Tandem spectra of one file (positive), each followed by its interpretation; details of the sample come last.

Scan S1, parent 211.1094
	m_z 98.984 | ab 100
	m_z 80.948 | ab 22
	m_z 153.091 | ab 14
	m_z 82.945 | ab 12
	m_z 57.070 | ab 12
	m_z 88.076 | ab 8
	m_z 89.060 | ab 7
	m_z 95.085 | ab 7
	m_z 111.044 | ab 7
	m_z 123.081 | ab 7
Likely formula C8H19O4P ([M+H]+, ion C8H20O4P+). Likely class: Organic phosphoric acids and derivatives. (p = 0.96). tR 5.1 min.
Chance of each structure for C8H19O4P [M+H]+: Di-n-butyl phosphate, CCCCOP(=O)(O)OCCCC, p=0.30; Octyl dihydrogen phosphate, CCCCCCCCOP(=O)(O)O, p=0.05; 2-Ethylhexyl dihydrogen phosphate, CCCCC(CC)COP(=O)(O)O, p=0.03; other, p=0.62
Annotated peaks: 123.081 = C8H11O+ loss of H9O3P; 98.984 = H4O4P+; 95.085 = C7H11+; 57.070 = C4H9+

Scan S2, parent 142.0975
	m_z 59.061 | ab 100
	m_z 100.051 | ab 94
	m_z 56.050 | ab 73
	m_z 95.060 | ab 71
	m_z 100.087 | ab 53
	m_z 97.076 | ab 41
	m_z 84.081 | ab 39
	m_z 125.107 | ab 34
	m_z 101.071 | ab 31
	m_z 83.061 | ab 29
Ion formula C6H12N3O+; adduct and structure open. (p = 0.98). tR 7.4 min.
Annotated peaks: 101.071 = C4H9N2O+ loss of C2H3N; 100.087 = C4H10N3+ loss of C2H2O; 100.051 = C3H6N3O+ loss of C3H6; 97.076 = C5H9N2+ loss of CH3NO; 95.060 = C5H7N2+ loss of CH5NO; 84.081 = C5H10N+ loss of CH2N2O; 83.061 = C4H7N2+ loss of C2H5NO; 59.061 = C2H7N2+ loss of C4H5NO; 56.050 = C3H6N+ loss of C3H6N2O

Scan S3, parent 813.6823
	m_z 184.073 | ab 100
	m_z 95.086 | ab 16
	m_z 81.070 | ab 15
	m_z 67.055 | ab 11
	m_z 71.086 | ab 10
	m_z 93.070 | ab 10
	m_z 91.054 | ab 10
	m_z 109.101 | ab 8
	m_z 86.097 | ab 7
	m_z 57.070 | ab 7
SM 42:2;O2, C47H93N2O6P, [M+H]+; sphingomyelin by its class-specific fragments. tR 7.4 min.
Annotated peaks: 184.073 = C5H15NO4P+; 109.101 = C8H13+; 95.086 = C7H11+; 93.070 = C7H9+; 91.054 = C7H7+; 86.097 = C5H12N+; 81.070 = C6H9+; 71.086 = C5H11+; 67.055 = C5H7+; 57.070 = C4H9+

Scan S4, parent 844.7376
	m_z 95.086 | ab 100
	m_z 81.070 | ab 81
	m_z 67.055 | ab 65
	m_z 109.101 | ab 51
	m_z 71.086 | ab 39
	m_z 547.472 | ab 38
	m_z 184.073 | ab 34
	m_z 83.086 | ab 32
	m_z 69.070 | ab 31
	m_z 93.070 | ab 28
Formula C53H94O6 ([M+NH4]+), rings plus double bonds: 7. No structure assigned. tR 6.9 min.
Annotated peaks: 547.472 = C35H63O4+; 184.073 = C9H12O4+•; 109.101 = C8H13+; 95.086 = C7H11+; 93.070 = C7H9+; 83.086 = C6H11+; 81.070 = C6H9+; 71.086 = C5H11+; 69.070 = C5H9+; 67.055 = C5H7+

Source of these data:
MS platform: Q Exactive
Run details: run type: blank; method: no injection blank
Keywords: Human milk, Breastmilk
MassIVE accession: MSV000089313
